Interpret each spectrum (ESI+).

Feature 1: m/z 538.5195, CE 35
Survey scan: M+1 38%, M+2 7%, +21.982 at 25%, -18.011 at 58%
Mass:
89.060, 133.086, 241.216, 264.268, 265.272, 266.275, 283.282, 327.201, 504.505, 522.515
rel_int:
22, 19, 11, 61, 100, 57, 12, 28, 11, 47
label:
-, -, C15H29O2+, C18H34N+, -, -, -, -, -, -
Call: [M+H]+ of Cer 18:1;O2/16:0, C34H67NO3 (rule-based lipid annotation). It comes off at 7.7 min.

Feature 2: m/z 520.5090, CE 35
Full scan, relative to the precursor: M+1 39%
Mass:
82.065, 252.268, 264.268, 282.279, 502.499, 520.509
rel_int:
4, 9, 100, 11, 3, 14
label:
-, C17H34N+, C18H34N+, C18H36NO+, -, C34H66NO2+ (precursor)
Call: Ion formula C34H66NO2+; adduct and structure open. Likely class: Sphingolipids. (p = 1.00). It comes off at 7.7 min.

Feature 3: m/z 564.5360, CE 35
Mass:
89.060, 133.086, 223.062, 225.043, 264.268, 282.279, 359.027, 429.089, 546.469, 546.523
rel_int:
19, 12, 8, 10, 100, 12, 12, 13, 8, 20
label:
-, -, -, -, C18H34N+, C18H36NO+, -, -, -, C36H68NO2+
Call: Ion C36H70NO3+, likely [M+H]+ of C36H69NO3; structure open. Likely class: Sphingolipids. (p = 0.96). It comes off at 7.7 min.

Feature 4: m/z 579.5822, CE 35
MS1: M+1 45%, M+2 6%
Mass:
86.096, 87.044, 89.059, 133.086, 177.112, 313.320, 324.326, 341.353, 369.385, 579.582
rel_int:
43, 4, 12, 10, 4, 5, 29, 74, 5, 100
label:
C5H12N+, C4H7O2+, -, -, -, C19H41N2O+, C21H42NO+, C21H45N2O+, C23H49N2O+, C37H75N2O2+ (precursor)
Call: Ion C37H75N2O2+, likely [M+H]+ of C37H74N2O2; structure open. Likely class: Fatty Acyls. (p = 0.94). It comes off at 7.7 min.
Ranked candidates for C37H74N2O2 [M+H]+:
  CCCCCCCCCCCCCCCC(=O)NCCCCCNC(=O)CCCCCCCCCCCCCCC (in silico) 19%
  other 81%

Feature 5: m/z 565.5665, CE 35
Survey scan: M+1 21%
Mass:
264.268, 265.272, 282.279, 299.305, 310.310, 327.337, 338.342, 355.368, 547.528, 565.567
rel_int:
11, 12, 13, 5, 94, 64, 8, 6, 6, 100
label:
C18H34N+, -, C18H36NO+, C18H39N2O+, C20H40NO+, C20H43N2O+, C22H44NO+, C22H47N2O+, -, C36H73N2O2+ (precursor)
Call: Ion C36H73N2O2+, likely [M+H]+ of C36H72N2O2; structure open. (p = 0.99). It comes off at 7.8 min.
Ranked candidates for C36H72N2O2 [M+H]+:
  N-[4-(hexadecanoylamino)butyl]hexadecanamide, CCCCCCCCCCCCCCCC(=O)NCCCCNC(=O)CCCCCCCCCCCCCCC 45%
  N-[2-(hexadecanoylamino)ethyl]octadecanamide, CCCCCCCCCCCCCCCCCC(=O)NCCNC(=O)CCCCCCCCCCCCCCC 5%
  other 50%

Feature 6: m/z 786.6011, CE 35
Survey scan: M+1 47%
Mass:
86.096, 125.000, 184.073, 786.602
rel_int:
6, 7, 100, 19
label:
C5H12N+, C2H6O4P+, C5H15NO4P+, C44H85NO8P+ (precursor)
Call: Fragments are those of a phosphatidylcholine. Mass fits PC 36:2, C44H84NO8P, as [M+H]+. Sum composition; the individual chains are not resolved. It comes off at 7.8 min.

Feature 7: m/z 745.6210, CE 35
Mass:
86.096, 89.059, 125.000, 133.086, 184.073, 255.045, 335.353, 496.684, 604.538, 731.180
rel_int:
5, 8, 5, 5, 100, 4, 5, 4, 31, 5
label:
C5H12N+, -, C2H6O4P+, -, C5H15NO4P+, -, -, -, -, -
Call: Ion C42H86N2O6P+, likely [M+H]+ of C42H85N2O6P; structure open. (p = 0.95). It comes off at 7.8 min.

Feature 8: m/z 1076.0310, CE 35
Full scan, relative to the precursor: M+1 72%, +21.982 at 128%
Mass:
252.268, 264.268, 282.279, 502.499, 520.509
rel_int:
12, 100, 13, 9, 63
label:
C17H34N+, C18H34N+, C18H36NO+, C34H64NO+, -
Call: Ion formula C68H135N2O6+; adduct and structure open. Likely class: Sphingolipids. (p = 1.00). It comes off at 7.8 min.

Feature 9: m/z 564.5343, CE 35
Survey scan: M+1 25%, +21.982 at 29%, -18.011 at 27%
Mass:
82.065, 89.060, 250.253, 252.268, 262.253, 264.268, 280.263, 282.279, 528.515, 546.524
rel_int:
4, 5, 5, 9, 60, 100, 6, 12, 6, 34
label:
-, -, C17H32N+, C17H34N+, C18H32N+, C18H34N+, C18H34NO+, C18H36NO+, C36H66NO+, C36H68NO2+
Call: Level 3: Cer 36:2;O2 | C36H69NO3 | [M+H]+. Sum composition; the individual chains are not resolved. It comes off at 7.8 min.

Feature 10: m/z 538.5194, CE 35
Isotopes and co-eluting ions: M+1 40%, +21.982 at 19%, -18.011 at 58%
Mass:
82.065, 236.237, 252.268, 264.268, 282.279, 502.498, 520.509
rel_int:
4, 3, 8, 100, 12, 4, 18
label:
-, -, C17H34N+, C18H34N+, C18H36NO+, -, C34H66NO2+
Call: [M+H]+ of Cer 18:1;O2/16:0, C34H67NO3 (rule-based lipid annotation). It comes off at 7.8 min.

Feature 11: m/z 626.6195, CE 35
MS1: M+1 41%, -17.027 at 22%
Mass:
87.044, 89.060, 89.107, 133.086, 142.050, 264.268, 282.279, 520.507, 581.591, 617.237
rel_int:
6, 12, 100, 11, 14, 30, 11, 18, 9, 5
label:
C4H7O2+, -, C4H13N2+, -, C6H8NO3+, C18H34N+, C18H36NO+, -, -, -
Call: Ion formula C38H80N3O3+; adduct and structure open. Another ion of the same compound would help confirm this. (p = 0.95). It comes off at 7.8 min.

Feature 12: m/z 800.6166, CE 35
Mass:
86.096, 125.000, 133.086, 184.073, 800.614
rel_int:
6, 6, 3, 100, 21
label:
C5H12N+, C2H6O4P+, -, C5H15NO4P+, C45H87NO8P+ (precursor)
Call: Ion C45H87NO8P+, likely [M+H]+ of C45H86NO8P; structure open. (p = 0.97). It comes off at 7.8 min.

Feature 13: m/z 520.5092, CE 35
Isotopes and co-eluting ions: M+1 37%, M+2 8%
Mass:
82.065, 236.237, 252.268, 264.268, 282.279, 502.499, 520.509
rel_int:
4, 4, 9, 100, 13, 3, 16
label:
-, -, C17H34N+, C18H34N+, C18H36NO+, -, C34H66NO2+ (precursor)
Call: Ion formula C34H66NO2+; adduct and structure open. (p = 1.00). It comes off at 7.8 min.

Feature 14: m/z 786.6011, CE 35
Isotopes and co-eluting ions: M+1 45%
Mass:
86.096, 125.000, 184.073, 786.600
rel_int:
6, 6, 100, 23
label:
C5H12N+, C2H6O4P+, C5H15NO4P+, C44H85NO8P+ (precursor)
Call: Ion formula C44H85NO8P+; adduct and structure open. (p = 1.00). It comes off at 7.8 min.

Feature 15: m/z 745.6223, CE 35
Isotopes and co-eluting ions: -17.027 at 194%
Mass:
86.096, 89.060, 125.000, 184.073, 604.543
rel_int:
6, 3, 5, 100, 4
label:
C5H12N+, -, C2H6O4P+, C5H15NO4P+, -
Call: sphingomyelin; SM 37:1;O2; C42H85N2O6P; [M+H]+. Only the total of carbons and double bonds is known. It comes off at 7.8 min.

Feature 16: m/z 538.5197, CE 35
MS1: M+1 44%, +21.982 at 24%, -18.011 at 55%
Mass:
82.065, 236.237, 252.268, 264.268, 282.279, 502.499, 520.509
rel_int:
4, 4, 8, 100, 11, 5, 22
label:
-, -, C17H34N+, C18H34N+, C18H36NO+, C34H64NO+, C34H66NO2+
Call: [M+H]+ of Cer 18:1;O2/16:0, C34H67NO3 (rule-based lipid annotation). Double-bond positions are not determined. It comes off at 7.9 min.

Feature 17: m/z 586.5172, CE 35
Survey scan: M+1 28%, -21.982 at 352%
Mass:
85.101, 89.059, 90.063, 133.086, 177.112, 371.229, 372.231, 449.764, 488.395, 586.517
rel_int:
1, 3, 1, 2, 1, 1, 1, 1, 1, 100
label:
C6H13+, -, -, -, -, -, -, -, -, C36H69NNaO3+ (precursor)
Call: [M+Na]+ of Cer 36:2;O2, C36H69NO3. Another ion of the same compound would help confirm this. (p = 0.90). It comes off at 7.9 min.

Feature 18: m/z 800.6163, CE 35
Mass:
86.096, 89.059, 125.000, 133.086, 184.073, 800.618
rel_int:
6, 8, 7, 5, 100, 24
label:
C5H12N+, -, C2H6O4P+, -, C5H15NO4P+, C45H87NO8P+ (precursor)
Call: Ion C45H87NO8P+, likely [M+H]+ of C45H86NO8P; structure open. Likely class: Glycerophospholipids. (p = 0.95). It comes off at 7.9 min.

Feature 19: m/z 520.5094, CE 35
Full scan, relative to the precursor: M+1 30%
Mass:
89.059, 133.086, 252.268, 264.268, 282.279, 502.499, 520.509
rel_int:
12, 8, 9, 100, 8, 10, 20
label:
-, -, C17H34N+, C18H34N+, C18H36NO+, C34H64NO+, C34H66NO2+ (precursor)
Call: Ion formula C34H66NO2+; adduct and structure open. (p = 1.00). It comes off at 7.9 min.

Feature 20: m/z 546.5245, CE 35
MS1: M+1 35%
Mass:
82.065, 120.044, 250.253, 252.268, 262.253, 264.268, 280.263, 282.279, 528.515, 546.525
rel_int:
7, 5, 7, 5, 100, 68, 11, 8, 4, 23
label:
C5H8N+, C7H6NO+, C17H32N+, C17H34N+, C18H32N+, C18H34N+, C18H34NO+, C18H36NO+, C36H66NO+, C36H68NO2+ (precursor)
Call: Ion formula C36H68NO2+; adduct and structure open. (p = 1.00). It comes off at 7.9 min.

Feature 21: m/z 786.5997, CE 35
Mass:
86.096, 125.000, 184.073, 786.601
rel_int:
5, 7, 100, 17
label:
C5H12N+, C2H6O4P+, C5H15NO4P+, C44H85NO8P+ (precursor)
Call: Fragments are those of a phosphatidylcholine. Mass fits PC 36:2, C44H84NO8P, as [M+H]+. It comes off at 7.9 min.

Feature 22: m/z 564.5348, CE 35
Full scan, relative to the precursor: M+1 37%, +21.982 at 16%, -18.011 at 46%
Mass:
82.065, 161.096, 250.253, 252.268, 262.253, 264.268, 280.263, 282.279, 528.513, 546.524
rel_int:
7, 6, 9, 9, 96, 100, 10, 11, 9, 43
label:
C5H8N+, C11H13O+, C17H32N+, C17H34N+, C18H32N+, C18H34N+, C18H34NO+, C18H36NO+, C36H66NO+, C36H68NO2+
Call: Lipid: Cer 36:2;O2 (C36H69NO3, [M+H]+). Only the total of carbons and double bonds is known. It comes off at 7.9 min.

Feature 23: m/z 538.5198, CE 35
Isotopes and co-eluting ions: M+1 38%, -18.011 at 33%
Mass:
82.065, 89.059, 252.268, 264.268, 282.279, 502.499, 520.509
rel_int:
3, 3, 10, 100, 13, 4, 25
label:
-, -, C17H34N+, C18H34N+, C18H36NO+, C34H64NO+, C34H66NO2+
Call: [M+H]+ of Cer 18:1;O2/16:0, C34H67NO3 (rule-based lipid annotation). Double-bond positions are not determined. It comes off at 7.9 min.

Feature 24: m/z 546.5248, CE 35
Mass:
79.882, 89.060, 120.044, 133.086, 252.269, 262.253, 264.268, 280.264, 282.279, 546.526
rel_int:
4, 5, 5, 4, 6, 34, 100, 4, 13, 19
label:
-, -, C7H6NO+, -, C17H34N+, C18H32N+, C18H34N+, -, C18H36NO+, C36H68NO2+ (precursor)
Call: Ion formula C36H68NO2+; adduct and structure open. (p = 1.00). It comes off at 7.9 min.

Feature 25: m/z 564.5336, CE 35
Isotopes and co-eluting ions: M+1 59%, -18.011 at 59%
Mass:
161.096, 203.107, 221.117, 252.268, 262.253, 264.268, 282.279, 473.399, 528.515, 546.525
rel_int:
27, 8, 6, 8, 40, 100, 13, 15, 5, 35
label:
C11H13O+, -, -, C17H34N+, C18H32N+, C18H34N+, C18H36NO+, -, C36H66NO+, C36H68NO2+
Call: Cer 36:2;O2, C36H69NO3, [M+H]+; ceramide by its class-specific fragments. It comes off at 7.9 min.

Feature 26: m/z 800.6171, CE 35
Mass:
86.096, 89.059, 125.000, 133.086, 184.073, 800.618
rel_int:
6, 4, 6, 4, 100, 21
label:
C5H12N+, -, C2H6O4P+, -, C5H15NO4P+, C45H87NO8P+ (precursor)
Call: Ion C45H87NO8P+, likely [M+H]+ of C45H86NO8P; structure open. Likely class: Glycerophospholipids. (p = 0.96). It comes off at 8.0 min.

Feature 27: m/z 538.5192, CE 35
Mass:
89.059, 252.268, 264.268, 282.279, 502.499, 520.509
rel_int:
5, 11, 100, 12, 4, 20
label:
-, C17H34N+, C18H34N+, C18H36NO+, C34H64NO+, C34H66NO2+
Call: Lipid Cer 18:1;O2/16:0 (C34H67NO3, [M+H]+), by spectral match. Double-bond positions are not determined. It comes off at 8.0 min.

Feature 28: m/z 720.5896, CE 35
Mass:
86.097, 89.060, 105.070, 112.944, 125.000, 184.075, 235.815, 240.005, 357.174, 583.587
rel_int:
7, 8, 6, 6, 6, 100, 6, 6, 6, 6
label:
C5H12N+, -, C8H9+, -, C2H6O4P+, C12H10NO+, -, -, -, -
Call: ether phosphatidylcholine; PC O-32:0; C40H82NO7P; [M+H]+. Sum composition; the individual chains are not resolved. It comes off at 8.0 min.

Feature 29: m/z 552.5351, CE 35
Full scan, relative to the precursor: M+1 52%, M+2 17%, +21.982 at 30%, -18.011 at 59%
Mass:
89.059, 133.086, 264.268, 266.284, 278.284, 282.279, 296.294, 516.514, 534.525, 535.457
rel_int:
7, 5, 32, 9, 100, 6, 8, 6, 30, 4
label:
-, -, C18H34N+, C18H36N+, C19H36N+, C18H36NO+, C19H38NO+, C35H66NO+, C35H68NO2+, -
Call: Fragments are those of a ceramide. Mass fits Cer 35:1;O2, C35H69NO3, as [M+H]+. It comes off at 8.0 min.

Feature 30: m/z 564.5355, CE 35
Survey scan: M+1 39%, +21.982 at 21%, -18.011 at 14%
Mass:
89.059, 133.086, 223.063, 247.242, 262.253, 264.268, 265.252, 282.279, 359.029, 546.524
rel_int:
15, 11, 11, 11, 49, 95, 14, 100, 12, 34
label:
-, -, -, C18H31+, C18H32N+, C18H34N+, C18H33O+, C18H36NO+, -, C36H68NO2+
Call: Fragments are those of a ceramide. Mass fits Cer 36:2;O2, C36H69NO3, as [M+H]+. Sum composition; the individual chains are not resolved. It comes off at 8.0 min.

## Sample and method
Organism: Homo sapiens
MS platform: Obitrap ID-X Tribrid
Time: 834 days post-mortem
Method: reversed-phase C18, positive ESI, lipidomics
Decomposition stage: Skeletonised
Material: tibial bone
Clinical group: deceased body donor
Study: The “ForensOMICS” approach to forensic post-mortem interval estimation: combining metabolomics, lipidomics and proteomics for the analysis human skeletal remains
